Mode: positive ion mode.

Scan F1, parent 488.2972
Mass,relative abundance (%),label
158.081,1,C7H12NO3+
161.134,1,
199.146,1,
209.131,1,
213.165,1,
227.144,2,C16H19O+
227.178,1,
319.239,2,
320.245,1,
337.250,4,
338.253,2,C16H36NO6+
412.285,6,C26H38NO3+ loss of H5NaO3
413.270,9,C26H37O4+ loss of H6NNaO2
414.269,2,
430.290,2,
431.286,2,
468.245,1,
470.285,10,C26H41NNaO5+ loss of H2O
471.289,2,
474.262,1,
486.253,4,
488.297,100,C26H43NNaO6+ precursor
ID: The ion is C26H43NNaO6+. Class: Steroids and steroid derivatives. Estimated probability 1.00. Observed at 4.6 min.

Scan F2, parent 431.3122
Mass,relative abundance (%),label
95.084,40,C7H11+
121.100,40,C9H13+
133.101,46,C10H13+
135.116,58,C10H15+
145.101,57,C11H13+
147.115,72,C11H15+
149.132,48,C11H17+
159.116,74,C12H15+
161.132,100,C12H17+
173.133,67,C13H17+
175.151,65,
185.129,66,
187.145,62,
199.146,57,C15H19+
201.163,62,C15H21+
211.148,56,C16H19+
213.163,93,C16H21+
255.212,50,C19H27+
269.188,40,C19H25O+
395.295,44,C27H39O2+ loss of 2 H2O
413.305,47,C27H41O3+ loss of H2O
414.305,41,
ID: The ion is C27H43O4+. Class: Steroids and steroid derivatives. Estimated probability 0.92. Observed at 4.8 min.

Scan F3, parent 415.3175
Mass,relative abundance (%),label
95.084,54,C7H11+
107.085,52,C8H11+
109.101,40,C8H13+
133.100,58,C10H13+
135.117,81,C10H15+
145.103,62,
147.116,82,C11H15+
149.132,65,C11H17+
159.116,62,C12H15+
161.133,81,C12H17+
163.150,46,
173.131,58,C13H17+
175.147,71,C13H19+
189.159,43,
201.165,86,C15H21+
213.164,42,C16H21+
215.177,86,C16H23+
254.205,50,
255.210,100,C19H27+
279.194,50,C17H27O3+
397.313,50,
415.318,70,C27H43O3+ precursor
ID: The ion is C27H43O3+. Class: Steroids and steroid derivatives. Estimated probability 1.00. Observed at 5.1 min.

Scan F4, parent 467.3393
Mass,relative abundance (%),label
121.102,14,C9H13+
145.099,16,
147.116,19,C11H15+
149.132,20,C11H17+
158.082,19,
159.116,18,C12H15+
161.132,31,C12H17+
175.148,22,C13H19+
187.146,16,
189.164,16,C14H21+
199.148,16,C15H19+
201.164,43,C15H21+
213.164,19,C16H21+
215.179,25,C16H23+
255.209,16,C19H27+
321.257,28,C24H33+
337.255,13,C17H37O6+
339.267,40,C24H35O+
340.269,20,
413.302,65,C27H41O3+ loss of 3 H2O
414.298,100,
415.301,28,
ID: The ion is C27H47O6+. This ion alone may not settle the call. Estimated probability 0.95. Observed at 5.2 min.

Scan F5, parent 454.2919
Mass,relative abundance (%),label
95.086,3,
135.116,4,
147.116,3,
189.165,3,
215.182,4,
239.235,5,C16H31O+
282.278,18,C18H36NO+
313.272,100,C19H37O3+
314.277,18,
315.279,4,
415.315,4,
ID: lysophosphatidylethanolamine; LPE 16:0; C21H44NO7P; [M+H]+. Observed at 5.9 min.

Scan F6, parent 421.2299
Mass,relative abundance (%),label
124.999,4,
146.981,72,C2H5NaO4P+
147.984,4,
163.015,4,
164.989,3,
203.043,25,C6H13NaO4P+
209.157,3,
215.096,4,
221.055,80,
222.051,4,
258.128,3,
281.156,3,
321.067,7,
321.140,97,C12H27NaO6P+
322.097,4,
322.145,10,
323.148,4,
339.203,4,
367.203,4,
369.211,3,
419.300,4,
421.230,100,C18H39NaO7P+ precursor
ID: C18H39NaO7P+; most likely C18H39O7P as [M+Na]+. No structure assigned. Class: Organic phosphoric acids and derivatives. Estimated probability 0.97. Observed at 7.2 min.
Chance of each structure for C18H39O7P [M+Na]+: Tri(butoxyethyl)phosphate, CCCCOCCOP(=O)(OCCOCCCC)OCCOCCCC, p=17%; something else, p=83%

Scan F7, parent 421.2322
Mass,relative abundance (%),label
103.045,6,
125.000,6,
146.982,80,
147.985,6,
155.011,5,
163.015,13,
184.076,11,
199.008,7,
203.043,21,C6H13NaO4P+
221.056,74,
241.052,6,
287.073,5,
321.144,100,C12H27NaO6P+
322.118,7,
322.151,10,
326.110,5,
333.156,8,
419.236,7,
ID: Level 3: C18H39O7P | [M+Na]+ | Tri(butoxyethyl)phosphate or isomer | CCCCOCCOP(=O)(OCCOCCCC)OCCOCCCC. Compound class: Organic acids and derivatives > Organic phosphoric acids and derivatives. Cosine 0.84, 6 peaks. Observed at 7.9 min.

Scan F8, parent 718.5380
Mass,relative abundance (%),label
95.079,4,
109.103,8,
111.112,4,
123.119,4,
135.115,6,
184.072,91,C5H15NO4P+
185.075,6,
221.231,4,
239.234,8,C16H31O+
264.260,6,
265.247,10,
266.257,5,
282.280,5,C18H36NO+
283.284,3,
308.289,7,
313.269,9,
339.287,7,C21H39O3+
577.421,9,C31H62O7P+
577.515,100,C37H69O4+
578.521,41,
579.500,4,
579.533,10,C37H71O4+
ID: The ion is C39H77NO8P+. Class: Glycerophospholipids. Estimated probability 1.00. Observed at 8.5 min.

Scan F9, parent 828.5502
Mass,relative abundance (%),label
146.981,100,C2H5NaO4P+
147.984,4,
164.993,5,
184.074,75,
185.077,7,
203.182,4,
337.271,15,
465.232,4,
489.238,7,
623.499,13,
624.516,10,
627.530,7,
645.486,99,
646.375,4,
646.487,46,
647.495,16,
649.502,22,
769.479,42,C43H71NaO8P+ loss of C3H9N
770.483,19,
771.486,7,
773.511,11,
828.553,43,C46H80NNaO8P+ precursor
ID: The ion is C46H80NNaO8P+. Class: Glycerophospholipids. Estimated probability 0.98. Observed at 8.9 min.

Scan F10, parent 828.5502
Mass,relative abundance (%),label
146.982,92,C2H5NaO4P+
164.990,4,
184.073,18,
337.271,9,
489.238,7,
623.501,13,
624.507,9,
645.386,9,
645.485,100,
646.489,47,
647.493,9,
649.521,10,C43H69O4+
769.479,42,C43H71NaO8P+ loss of C3H9N
770.481,24,
771.487,6,
773.507,6,
828.550,43,C46H80NNaO8P+ precursor
ID: The ion is C46H80NNaO8P+. Class: Glycerophospholipids. Estimated probability 0.98. Observed at 9.1 min.

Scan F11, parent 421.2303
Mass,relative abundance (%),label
120.964,4,
141.091,6,C8H13O2+
146.982,54,C2H5NaO4P+
203.046,17,
220.995,4,
221.053,64,C6H15NaO5P+
222.058,3,
321.141,93,C12H27NaO6P+
322.143,13,
421.229,100,
ID: The ion is C18H39NaO7P+. Class: Organic phosphoric acids and derivatives. Estimated probability 1.00. Observed at 9.2 min.

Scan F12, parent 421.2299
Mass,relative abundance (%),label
141.090,4,C8H13O2+
146.982,72,C2H5NaO4P+
147.988,3,
164.994,5,
202.989,3,
203.042,11,C6H13NaO4P+
220.994,3,
221.053,71,C6H15NaO5P+
222.055,6,
241.180,3,
321.082,7,
321.141,75,C12H27NaO6P+
322.145,19,
323.140,5,
421.230,100,C18H39NaO7P+ precursor
ID: The ion is C18H39NaO7P+. Class: Organic phosphoric acids and derivatives. Estimated probability 1.00. Observed at 9.2 min.

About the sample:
Source given for the study: animalia
MS platform: maXis
Preparation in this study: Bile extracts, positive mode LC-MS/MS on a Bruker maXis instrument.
Method: positive mode LC-MS/MS, maXis
Material: bile
Data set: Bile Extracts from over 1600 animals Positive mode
Tags: Bile Acids, Animals, Bile Salts
